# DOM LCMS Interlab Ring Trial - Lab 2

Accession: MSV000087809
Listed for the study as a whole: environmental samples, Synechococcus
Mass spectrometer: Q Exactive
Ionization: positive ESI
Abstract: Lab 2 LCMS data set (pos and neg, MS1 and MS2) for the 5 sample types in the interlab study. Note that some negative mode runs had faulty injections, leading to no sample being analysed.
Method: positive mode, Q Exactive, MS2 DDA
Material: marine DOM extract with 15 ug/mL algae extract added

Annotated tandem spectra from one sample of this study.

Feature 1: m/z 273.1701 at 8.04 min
241.1435:14[C13H21O4+ (CH4O lost)] 227.1278:100[C12H19O4+ (C2H6O lost)] 223.1695:2 209.1171:24[C12H17O3+ (C2H8O2 lost)] 191.1064:58[C12H15O2+ (C2H10O3 lost)] 181.1221:61[C11H17O2+ (C3H8O3 lost)] 173.0960:9[C12H13O+ (C2H12O4 lost)] 163.1117:43[C11H15O+ (C3H10O4 lost)] 153.1274:31[C10H17O+ (C4H8O4 lost)] 149.0962:6[C10H13O+ (C4H12O4 lost)] 147.1169:6[C11H15+ (C3H10O5 lost)] 145.1012:10[C11H13+ (C3H12O5 lost)] 135.1168:12[C10H15+ (C4H10O5 lost)] 131.0854:4[C10H11+ (C4H14O5 lost)] 125.0598:2 121.1012:9 119.0858:3 115.0391:6[C5H7O3+ (C9H18O2 lost)] 111.0807:10[C7H11O+ (C7H14O4 lost)] 111.0443:46[C6H7O2+ (C8H18O3 lost)] 109.1014:13[C8H13+ (C6H12O5 lost)] 107.0858:4[C8H11+ (C6H14O5 lost)] 99.0444:2 97.0651:6[C6H9O+ (C8H16O4 lost)] 95.0858:5[C7H11+ (C7H14O5 lost)] 93.0701:5[C7H9+ (C7H16O5 lost)] 91.0545:2 83.0492:7[C5H7O+ (C9H18O4 lost)] 81.0700:6[C6H9+ (C8H16O5 lost)] 79.0543:3 67.0543:9[C5H7+] 55.0180:3
Likely formula C14H24O5 ([M+H]+, ion C14H25O5+).

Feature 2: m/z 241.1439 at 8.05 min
241.1434:7[C13H21O4+ precursor] 227.1279:90[C12H19O4+ (CH2 lost)] 223.1687:6 209.1171:33[C12H17O3+ (CH4O lost)] 191.1064:78[C12H15O2+ (CH6O2 lost)] 183.1012:8[C10H15O3+ (C3H6O lost)] 181.1221:100[C11H17O2+ (C2H4O2 lost)] 173.0960:16[C12H13O+ (CH8O3 lost)] 163.1117:74[C11H15O+ (C2H6O3 lost)] 153.1274:74[C10H17O+ (C3H4O3 lost)] 149.0961:11[C10H13O+ (C3H8O3 lost)] 147.1169:11[C11H15+ (C2H6O4 lost)] 145.1012:17[C11H13+ (C2H8O4 lost)] 135.1168:31[C10H15+ (C3H6O4 lost)] 131.0855:7[C10H11+ (C3H10O4 lost)] 125.0599:6[C7H9O2+ (C6H12O2 lost)] 123.0806:10 121.1013:22 119.0857:10[C9H11+ (C4H10O4 lost)] 115.0391:12[C5H7O3+ (C8H14O lost)] 113.0598:5[C6H9O2+ (C7H12O2 lost)] 111.0807:24[C7H11O+ (C6H10O3 lost)] 111.0443:93[C6H7O2+ (C7H14O2 lost)] 109.1014:22[C8H13+ (C5H8O4 lost)] 107.0858:14[C8H11+ (C5H10O4 lost)] 99.0443:4[C5H7O2+ (C8H14O2 lost)] 97.0651:12[C6H9O+ (C7H12O3 lost)] 95.0858:12[C7H11+ (C6H10O4 lost)] 93.0701:15[C7H9+ (C6H12O4 lost)] 85.0648:5[C5H9O+ (C8H12O3 lost)] 83.0856:5[C6H11+ (C7H10O4 lost)] 83.0492:22[C5H7O+ (C8H14O3 lost)] 81.0700:12[C6H9+ (C7H12O4 lost)] 79.0543:7[C6H7+ (C7H14O4 lost)] 67.0543:20[C5H7+ (C8H14O4 lost)] 55.0181:8[C3H3O+ (C10H18O3 lost)]
Composition C13H21O4+; not identified further.

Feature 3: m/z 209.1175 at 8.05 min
209.1172:100[C12H17O3+ precursor] 191.1425:10 191.1065:82[C12H15O2+ (H2O lost)] 181.1221:33[C11H17O2+ (CO lost)] 173.0962:18[C12H13O+ (2 H2O lost)] 167.1064:14[C10H15O2+ (C2H2O lost)] 163.1117:56[C11H15O+ (CH2O2 lost)] 153.1276:10[C10H17O+ (C2O2 lost)] 151.0752:12[C9H11O2+ (C3H6O lost)] 149.0962:38[C10H13O+ (C2H4O2 lost)] 145.1012:22[C11H13+ (CH2O2 + H2O lost)] 143.9971:9 139.1116:9[C9H15O+ (C3H2O2 lost)] 135.1167:26[C10H15+ (C2H2O3 lost)] 135.0805:12[C9H11O+ (C3H6O2 lost)] 131.0855:17[C10H11+ (C2H6O3 lost)] 129.0547:15[C6H9O3+ (C6H8 lost)] 125.0598:19[C7H9O2+ (C5H8O lost)] 123.0806:14 121.1013:26 119.0857:9[C9H11+ (C3H6O3 lost)] 111.0807:33[C7H11O+ (C5H6O2 lost)] 111.0443:80[C6H7O2+ (C6H10O lost)] 109.1014:11[C8H13+ (C4H4O3 lost)] 109.0651:11[C7H9O+ (C5H8O2 lost)] 107.0858:22[C8H11+ (C4H6O3 lost)] 99.0444:11[C5H7O2+ (C7H10O lost)] 97.0652:10[C6H9O+ (C6H8O2 lost)] 95.0859:13[C7H11+ (C5H6O3 lost)] 93.0701:23[C7H9+ (C5H8O3 lost)] 84.9599:22 83.0492:27[C5H7O+ (C7H10O2 lost)] 81.0700:26[C6H9+ (C6H8O3 lost)] 79.0543:9[C6H7+ (C6H10O3 lost)] 67.0543:17[C5H7+ (C7H10O3 lost)] 55.0181:10[C3H3O+ (C9H14O2 lost)]
Composition C12H17O3+; not identified further. Co-elutes with 1, which gives this ion as a fragment: possibly formed in the source.

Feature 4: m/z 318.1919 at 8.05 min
283.1906:29 269.1748:97 269.1387:84[C14H21O5+ (CH7NO lost)] 251.1643:38 237.1850:50 237.1124:56[C13H17O4+ (C2H11NO2 lost)] 233.1538:12 225.1124:12[C12H17O4+ (C3H11NO2 lost)] 223.1694:28[C14H23O2+ (CH5NO4 lost)] 209.1169:18[C12H17O3+ (C3H11NO3 lost)] 205.1588:27[C14H21O+ (CH7NO5 lost)] 195.1014:49 187.1479:37[C14H19+ (CH9NO6 lost)] 181.1584:17[C12H21O+ (C3H7NO5 lost)] 177.0907:13 169.0860:16[C9H13O3+ (C6H15NO3 lost)] 157.0860:37[C8H13O3+ (C7H15NO3 lost)] 155.1066:12[C9H15O2+ (C6H13NO4 lost)] 149.0961:15[C10H13O+ (C5H15NO5 lost)] 137.0960:21 125.0597:15[C7H9O2+ (C8H19NO4 lost)] 123.0806:32 121.1013:29 115.0756:50[C6H11O2+] 113.0599:25[C6H9O2+] 111.0808:13[C7H11O+] 111.0444:17[C6H7O2+] 109.1015:22[C8H13+] 109.0650:18[C7H9O+] 107.0857:13[C8H11+] 101.0601:50[C5H9O2+] 99.0444:100[C5H7O2+] 97.0651:91[C6H9O+] 95.0858:35[C7H11+] 81.0700:18[C6H9+] 69.0699:13[C5H9+]
Best ion formula, uncertain: C15H28NO6+.

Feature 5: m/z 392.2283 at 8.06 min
375.1796:17 343.1535:12 169.0859:21[C9H13O3+] 165.0910:11[C10H13O2+] 157.0862:17[C8H13O3+] 153.0909:14[C9H13O2+] 141.0908:11[C8H13O2+] 139.0752:13[C8H11O2+] 137.0959:16 127.0754:11[C7H11O2+] 125.0598:19[C7H9O2+] 123.0805:47 121.1014:14 115.0756:38[C6H11O2+] 113.0600:62[C6H9O2+] 111.0807:34[C7H11O+] 111.0443:19[C6H7O2+] 109.1014:16[C8H13+] 109.0651:40[C7H9O+] 107.0858:12[C8H11+] 101.0601:51[C5H9O2+] 99.0807:14[C6H11O+] 99.0444:64[C5H7O2+] 97.0651:100[C6H9O+] 95.0858:23[C7H11+] 95.0493:13[C6H7O+] 93.0702:12[C7H9+] 85.0649:11[C5H9O+] 81.0700:15[C6H9+] 73.0649:11[C4H9O+] 71.0492:11[C4H7O+] 69.0699:15[C5H9+] 67.0542:11[C5H7+] 59.0493:17[C3H7O+] 57.0337:14[C3H5O+] 55.0545:15[C4H7+]
Likely formula C18H30O8 ([M+NH4]+, ion C18H34NO8+).
Chance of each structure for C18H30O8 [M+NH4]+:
CC(OCC1CO1)C(OCC1CO1)C(OCC1CO1)C(C)OCC1CO1 0.07
C(OCC(COCC1CO1)C(COCC1CO1)COCC1CO1)C1CO1 0.04
not listed 0.89

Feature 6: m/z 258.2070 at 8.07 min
258.2062:4[C14H28NO3+ precursor] 226.1802:100[C13H24NO2+ (CH4O lost)] 223.1692:2 208.1696:2 208.1411:3 198.1851:5[C12H24NO+ (C2H4O2 lost)] 191.1427:2 181.1585:9[C12H21O+ (C2H7NO2 lost)] 180.1745:17[C12H22N+ (C2H6O3 lost)] 173.1324:7[C13H17+ (CH11NO3 lost)] 163.1480:19[C12H19+ (C2H9NO3 lost)] 121.1013:5 113.0599:3 111.0807:4 107.0858:7[C8H11+ (C6H17NO3 lost)] 97.1014:6[C7H13+ (C7H15NO3 lost)] 97.0651:3 95.0858:8[C7H11+ (C7H17NO3 lost)] 93.0701:3 83.0856:8[C6H11+ (C8H17NO3 lost)] 81.0700:8[C6H9+ (C8H19NO3 lost)] 69.0699:3 67.0543:3 57.0701:2
Likely formula C14H27NO3 ([M+H]+, ion C14H28NO3+).
Chance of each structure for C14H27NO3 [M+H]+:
COC(=O)CCCCCCCCCCCC(N)=O (in silico) 0.09
14-amino-14-oxotetradecanoic acid, NC(=O)CCCCCCCCCCCCC(=O)O (in silico) 0.03
not listed 0.88

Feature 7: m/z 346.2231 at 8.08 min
311.1855:10[C17H27O5+ (H2O + NH3 lost)] 297.1698:9[C16H25O5+ (CH7NO lost)] 279.1592:99[C16H23O4+ (CH9NO2 lost)] 269.1385:4 265.1434:20[C15H21O4+ (C2H11NO2 lost)] 255.1218:3 251.1648:3 247.1329:100[C15H19O3+ (C2H13NO3 lost)] 237.1485:43[C14H21O3+ (C3H11NO3 lost)] 229.1223:3 223.1327:8 219.1380:9[C14H19O2+ (C3H13NO4 lost)] 205.1223:21 201.1272:4 169.0855:4 167.0702:4 165.0908:3 163.1116:6[C11H15O+ (C6H17NO5 lost)] 159.1169:3 137.0962:3 125.0596:3 123.0805:8 121.1012:4 115.0755:4 113.0599:12[C6H9O2+] 111.0806:7[C7H11O+] 111.0443:6[C6H7O2+] 109.1014:4 109.0650:7[C7H9O+] 101.0600:6[C5H9O2+] 99.0443:12[C5H7O2+] 97.0651:12[C6H9O+] 95.0857:5[C7H11+] 95.0493:9[C6H7O+] 81.0700:3 69.0699:3
Likely formula C17H28O6 ([M+NH4]+, ion C17H32NO6+).

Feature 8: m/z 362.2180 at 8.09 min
267.1233:15[C14H19O5+ (C3H13NO2 lost)] 183.1013:13[C10H15O3+ (C7H17NO4 lost)] 169.0859:36[C9H13O3+ (C8H19NO4 lost)] 157.0861:30[C8H13O3+] 153.0911:17[C9H13O2+] 141.0908:16[C8H13O2+] 137.0960:17 127.0752:14[C7H11O2+] 125.0598:17[C7H9O2+] 123.0806:48 121.1013:19 119.0857:13[C9H11+] 115.0755:33[C6H11O2+] 113.0599:52[C6H9O2+] 111.0806:38[C7H11O+] 111.0442:16[C6H7O2+] 109.1015:15[C8H13+] 109.0651:27[C7H9O+] 107.0857:15[C8H11+] 101.0600:47[C5H9O2+] 99.0443:100[C5H7O2+] 97.0651:82[C6H9O+] 95.0858:23[C7H11+] 95.0495:14[C6H7O+] 93.0701:15[C7H9+] 85.0649:18[C5H9O+] 85.0285:14[C4H5O2+] 81.0700:15[C6H9+] 73.0647:13[C4H9O+] 71.0492:17[C4H7O+] 69.0699:15[C5H9+] 67.0543:14[C5H7+] 59.0493:17[C3H7O+] 57.0702:16[C4H9+] 57.0337:19[C3H5O+] 55.0545:21[C4H7+]
Likely formula C17H28O7 ([M+NH4]+, ion C17H32NO7+).

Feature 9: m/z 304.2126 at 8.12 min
287.1851:8[C15H27O5+ (NH3 lost)] 255.1591:27[C14H23O4+ (CH7NO lost)] 237.1485:8[C14H21O3+ (CH9NO2 lost)] 223.1329:12[C13H19O3+ (C2H11NO2 lost)] 209.1535:100[C13H21O2+ (C2H9NO3 lost)] 205.1223:15[C13H17O2+ (C2H13NO3 lost)] 195.1379:4[C12H19O2+ (C3H11NO3 lost)] 185.1169:4 179.1428:8[C12H19O+ (C3H11NO4 lost)] 177.1272:91[C12H17O+ (C3H13NO4 lost)] 175.0965:6[C8H15O4+ (C7H15NO lost)] 169.0859:5 167.1067:4 161.1323:4[C12H17+ (C3H13NO5 lost)] 159.1168:30[C12H15+ (C3H15NO5 lost)] 149.1325:10[C11H17+ (C4H13NO5 lost)] 143.0703:5[C7H11O3+ (C8H19NO2 lost)] 139.1116:3 135.1167:15[C10H15+ (C5H15NO5 lost)] 133.1011:5[C10H13+ (C5H17NO5 lost)] 129.0910:4 127.0753:6[C7H11O2+ (C8H19NO3 lost)] 125.0597:18[C7H9O2+ (C8H21NO3 lost)] 121.1013:3 113.0598:4[C6H9O2+ (C9H21NO3 lost)] 111.0807:6[C7H11O+ (C8H19NO4 lost)] 109.0650:4 103.0393:3 101.0600:4[C5H9O2+] 99.0807:9[C6H11O+] 97.0650:4[C6H9O+] 95.0857:12[C7H11+] 93.0701:5[C7H9+] 91.0543:3 81.0700:19[C6H9+] 67.0542:6[C5H7+]
Composition C15H30NO5+; not identified further.

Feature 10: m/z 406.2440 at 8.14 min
389.1957:16 169.0859:88[C9H13O3+] 157.0860:15[C8H13O3+] 153.0912:12[C9H13O2+] 141.0909:15[C8H13O2+] 139.0751:19[C8H11O2+] 137.0960:18 127.0756:18[C7H11O2+] 125.0961:12[C8H13O+] 125.0597:18[C7H9O2+] 123.0806:53 121.1012:18 115.0755:35[C6H11O2+] 113.0599:58[C6H9O2+] 111.0806:29[C7H11O+] 111.0443:28[C6H7O2+] 109.1015:12[C8H13+] 109.0651:57[C7H9O+] 107.0858:13[C8H11+] 101.0601:47[C5H9O2+] 99.0808:18[C6H11O+] 99.0444:60[C5H7O2+] 97.0651:100[C6H9O+] 95.0857:28[C7H11+] 95.0494:13[C6H7O+] 94.0655:25 93.0702:12[C7H9+] 85.0648:12[C5H9O+] 83.0493:14[C5H7O+] 81.0701:22[C6H9+] 73.0649:12[C4H9O+] 71.0491:12[C4H7O+] 69.0699:22[C5H9+] 59.0494:16[C3H7O+] 57.0337:17[C3H5O+] 55.0545:16[C4H7+]
Composition C19H36NO8+; not identified further.

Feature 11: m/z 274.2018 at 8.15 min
257.1745:22[C14H25O4+ (NH3 lost)] 257.1386:4 243.1592:55[C13H23O4+ (CH5N lost)] 239.1641:12[C14H23O3+ (H2O + NH3 lost)] 239.1276:7 225.1486:27[C13H21O3+ (CH7NO lost)] 221.1175:4 211.1690:4[C13H23O2+ (CH5NO2 lost)] 211.1332:3 207.1379:100[C13H19O2+ (CH9NO2 lost)] 197.1534:7[C12H21O2+ (C2H7NO2 lost)] 193.1220:5[C12H17O2+ (C2H11NO2 lost)] 189.1272:11[C13H17O+ (CH11NO3 lost)] 179.1429:21[C12H19O+ (C2H9NO3 lost)] 171.1167:3 161.1324:31[C12H17+ (C2H11NO4 lost)] 147.1168:4 133.1011:4 123.0805:4 121.1013:3 119.0856:4[C9H11+ (C5H17NO4 lost)] 113.0599:7[C6H9O2+ (C8H19NO2 lost)] 111.0806:4 111.0443:3 109.0650:3 105.0701:3 101.0601:4 95.0857:4 81.0700:3 69.0698:3
Composition C14H28NO4+; not identified further.

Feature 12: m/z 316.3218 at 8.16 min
316.3206:100[C19H42NO2+ precursor] 298.3101:1 298.2737:1 256.2634:4[C16H34NO+ (C3H8O lost)] 134.0811:1 116.0706:1 111.0443:1 106.0865:25 102.0916:1 88.0759:14 85.1013:5[C6H13+] 74.0601:2 71.0856:8[C5H11+] 70.0652:3 57.0701:10[C4H9+]
Composition C19H42NO2+; not identified further.

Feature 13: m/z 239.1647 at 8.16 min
239.1643:100[C14H23O3+ precursor] 225.1487:7[C13H21O3+ (CH2 lost)] 211.1692:52 207.1380:74[C13H19O2+ (CH4O lost)] 189.1272:19[C13H17O+ (CH6O2 lost)] 179.1429:16[C12H19O+ (C2H4O2 lost)] 179.1069:6[C11H15O2+ (C3H8O lost)] 175.1481:20[C13H19+ (CH2O2 + H2O lost)] 171.1167:7 165.0910:6[C10H13O2+ (C4H10O lost)] 161.1325:58[C12H17+ (C2H6O3 lost)] 147.1170:6[C11H15+ (C3H8O3 lost)] 145.1013:8[C11H13+ (C3H10O3 lost)] 137.0960:6 135.1168:20[C10H15+ (C4H8O3 lost)] 133.1012:15[C10H13+ (C4H10O3 lost)] 125.0597:7 123.0805:22 121.1013:27 119.0857:18[C9H11+ (C5H12O3 lost)] 111.0807:6[C7H11O+ (C7H12O2 lost)] 111.0443:7 109.1014:11[C8H13+ (C6H10O3 lost)] 109.0651:7[C7H9O+ (C7H14O2 lost)] 107.0858:9[C8H11+ (C6H12O3 lost)] 105.0702:19[C8H9+ (C6H14O3 lost)] 97.0651:10[C6H9O+ (C8H14O2 lost)] 95.0858:17[C7H11+ (C7H12O3 lost)] 93.0702:14[C7H9+ (C7H14O3 lost)] 85.0650:8[C5H9O+ (C9H14O2 lost)] 83.0856:7[C6H11+ (C8H12O3 lost)] 81.0700:22[C6H9+ (C8H14O3 lost)] 79.0544:8[C6H7+ (C8H16O3 lost)] 69.0699:7[C5H9+ (C9H14O3 lost)] 67.0543:7[C5H7+ (C9H16O3 lost)] 57.0337:23[C3H5O+ (C11H18O2 lost)]
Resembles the [M+H]+ spectrum of Methyl jasmonate (CCC=CCC1C(=O)CCC1CC(=O)OC, m/z 225.1485); the precursor differs by +CH2. So [M+H]+ of C14H22O3. The scaffold is a hypothesis.

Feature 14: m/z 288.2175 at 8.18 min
270.2792:2 239.1642:100[C14H23O3+ (CH7NO lost)] 221.1536:2 211.1692:43[C13H23O2+ (C2H7NO2 lost)] 178.1308:2 175.1480:9[C13H19+ (C2H11NO4 lost)] 135.1167:5[C10H15+ (C5H15NO4 lost)] 121.1013:6 119.0856:2 115.0755:2 113.0599:2 111.0807:2 109.1014:2 106.0865:13 95.0858:3 93.0702:2 88.0759:6 81.0700:3 71.0856:3 70.0652:2 57.0701:3 57.0337:5[C3H5O+]
Composition C15H30NO4+; not identified further.

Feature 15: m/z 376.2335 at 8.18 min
199.0965:14[C10H15O4+ (C8H19NO3 lost)] 181.0861:13[C10H13O3+ (C8H21NO4 lost)] 169.0861:26[C9H13O3+] 167.1067:12[C10H15O2+] 157.0862:35[C8H13O3+] 153.0910:21[C9H13O2+] 141.0911:17[C8H13O2+] 139.1115:14[C9H15O+] 139.0752:18[C8H11O2+] 137.0961:23 127.0755:16[C7H11O2+] 125.0962:16[C8H13O+] 125.0598:19[C7H9O2+] 123.0805:52 121.1013:27 115.0755:47[C6H11O2+] 113.0600:52[C6H9O2+] 111.0808:31[C7H11O+] 111.0444:24[C6H7O2+] 109.1014:22[C8H13+] 109.0650:36[C7H9O+] 107.0858:19[C8H11+] 101.0601:45[C5H9O2+] 99.0808:20[C6H11O+] 99.0444:98[C5H7O2+] 97.0652:100[C6H9O+] 95.0858:34[C7H11+] 93.0702:15[C7H9+] 91.0545:31[C7H7+] 85.0650:13[C5H9O+] 85.0285:13[C4H5O2+] 81.0701:16[C6H9+] 69.0700:18[C5H9+] 59.0494:12[C3H7O+] 57.0338:14[C3H5O+] 55.0545:14[C4H7+]
Likely formula C18H30O7 ([M+NH4]+, ion C18H34NO7+).

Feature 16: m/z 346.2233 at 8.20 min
297.1700:25[C16H25O5+ (CH7NO lost)] 295.1906:24 279.1595:100[C16H23O4+ (CH9NO2 lost)] 265.1435:36[C15H21O4+ (C2H11NO2 lost)] 247.1330:85[C15H19O3+ (C2H13NO3 lost)] 237.1487:46[C14H21O3+ (C3H11NO3 lost)] 219.1379:22[C14H19O2+ (C3H13NO4 lost)] 211.2058:22[C14H27O+ (C3H5NO5 lost)] 205.1224:28 169.0860:39[C9H13O3+ (C8H19NO3 lost)] 165.0909:23[C10H13O2+ (C7H19NO4 lost)] 157.0860:21[C8H13O3+ (C9H19NO3 lost)] 151.1120:22[C10H15O+ (C7H17NO5 lost)] 141.0909:36[C8H13O2+] 139.0753:21[C8H11O2+] 137.0960:28 125.0599:23[C7H9O2+] 123.0806:76 121.1012:30 115.0755:45[C6H11O2+] 113.0600:96[C6H9O2+] 111.0807:69[C7H11O+] 111.0444:34[C6H7O2+] 109.1014:33[C8H13+] 109.0651:39[C7H9O+] 107.0860:24[C8H11+] 101.0601:59[C5H9O2+] 99.0444:94[C5H7O2+] 97.0651:98[C6H9O+] 95.0858:46[C7H11+] 93.0702:25[C7H9+] 91.0544:30[C7H7+] 81.0700:29[C6H9+] 69.0699:27[C5H9+] 57.0337:21[C3H5O+] 55.0545:21[C4H7+]
Composition C17H32NO6+; not identified further.

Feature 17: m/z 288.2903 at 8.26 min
288.2904:100[C17H38NO2+ precursor] 271.1537:1 270.2792:3[C17H36NO+ (H2O lost)] 253.1804:1 253.1441:1 239.1643:11 221.1536:2 211.1691:4 193.1225:1 175.1484:1 169.1224:1 137.0959:1 135.1165:1[C10H15+ (C7H23NO2 lost)] 123.1173:1[C9H15+ (C8H23NO2 lost)] 123.0806:1 121.1012:1 113.0599:3 111.0807:1[C7H11O+ (C10H27NO lost)] 111.0447:1 109.1016:1[C8H13+ (C9H25NO2 lost)] 109.0650:1 106.0865:16 102.0918:1 101.0601:1[C5H9O2+ (C12H29N lost)] 99.0443:1 97.0652:1[C6H9O+ (C11H29NO lost)] 95.0858:1[C7H11+ (C10H27NO2 lost)] 95.0493:1 93.0700:1[C7H9+ (C10H29NO2 lost)] 88.0759:8 85.1013:2[C6H13+] 81.0699:1[C6H9+] 71.0856:3[C5H11+] 70.0652:3 57.0701:4[C4H9+] 57.0337:1[C3H5O+]
Composition C17H38NO2+; not identified further.

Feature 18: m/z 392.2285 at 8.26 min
215.1276:13[C11H19O4+ (C7H15NO4 lost)] 183.1019:17[C10H15O3+] 169.0862:17[C9H13O3+] 157.0861:16[C8H13O3+] 151.0754:33[C9H11O2+] 139.0752:11[C8H11O2+] 137.0959:16 131.0701:11[C6H11O3+] 127.0753:14[C7H11O2+] 125.0961:11[C8H13O+] 125.0598:16[C7H9O2+] 123.0805:51 121.1013:13 115.0755:38[C6H11O2+] 113.0599:58[C6H9O2+] 111.0807:27[C7H11O+] 111.0443:17[C6H7O2+] 109.1015:12[C8H13+] 109.0650:39[C7H9O+] 107.0859:12[C8H11+] 101.0601:41[C5H9O2+] 99.0807:13[C6H11O+] 99.0443:58[C5H7O2+] 97.0651:100[C6H9O+] 95.0858:24[C7H11+] 95.0494:14[C6H7O+] 93.0701:14[C7H9+] 85.0649:10[C5H9O+] 83.0494:10[C5H7O+] 81.0701:15[C6H9+] 79.0543:10[C6H7+] 71.0491:12[C4H7O+] 69.0699:18[C5H9+] 59.0494:16[C3H7O+] 57.0338:15[C3H5O+] 55.0545:15[C4H7+]
Likely formula C18H30O8 ([M+NH4]+, ion C18H34NO8+).
Chance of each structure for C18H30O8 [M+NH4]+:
CC(OCC1CO1)C(OCC1CO1)C(OCC1CO1)C(C)OCC1CO1 0.19
CC1OC(C2OC(C)C3OC(C)(C)OC3C2O)C(O)C2OC(C)(C)OC12 0.11
COC1OC(CCC2OC(OC)C3OC(C)(C)OC23)C2OC(C)(C)OC12 0.06
COC1C(OC(C)=O)C(OC(C)=O)OC(CC2COC(C)(C)O2)C1(C)C 0.03
not listed 0.61
